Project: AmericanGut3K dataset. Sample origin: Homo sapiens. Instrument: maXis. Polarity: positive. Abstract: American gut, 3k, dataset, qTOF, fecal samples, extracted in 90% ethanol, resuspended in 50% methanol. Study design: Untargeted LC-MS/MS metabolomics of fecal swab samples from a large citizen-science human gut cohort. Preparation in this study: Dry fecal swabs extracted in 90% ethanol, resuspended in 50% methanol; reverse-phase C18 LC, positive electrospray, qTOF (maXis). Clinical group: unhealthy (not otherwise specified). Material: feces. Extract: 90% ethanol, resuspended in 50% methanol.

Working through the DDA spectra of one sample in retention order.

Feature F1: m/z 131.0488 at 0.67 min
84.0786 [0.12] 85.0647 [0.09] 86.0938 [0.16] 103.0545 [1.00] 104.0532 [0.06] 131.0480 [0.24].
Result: The ion is C9H7O+.
Peaks: 131.0480: precursor; 103.0545: C8H7+ loss of CO
Possible structures for C9H8O2 [M+H-H2O]+ (probability): Cinnamic acid, O=C(O)C=Cc1ccccc1 0.30; other 0.70

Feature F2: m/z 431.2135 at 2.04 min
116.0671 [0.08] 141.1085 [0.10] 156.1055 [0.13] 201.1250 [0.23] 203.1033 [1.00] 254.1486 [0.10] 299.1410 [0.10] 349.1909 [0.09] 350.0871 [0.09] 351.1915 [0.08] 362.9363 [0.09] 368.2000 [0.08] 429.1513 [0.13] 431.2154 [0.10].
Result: Unknown.

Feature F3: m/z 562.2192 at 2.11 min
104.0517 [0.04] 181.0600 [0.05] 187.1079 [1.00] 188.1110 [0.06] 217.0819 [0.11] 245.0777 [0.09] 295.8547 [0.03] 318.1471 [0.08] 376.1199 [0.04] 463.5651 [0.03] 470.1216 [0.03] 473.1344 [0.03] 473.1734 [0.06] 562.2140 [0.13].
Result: No confident match or formula.
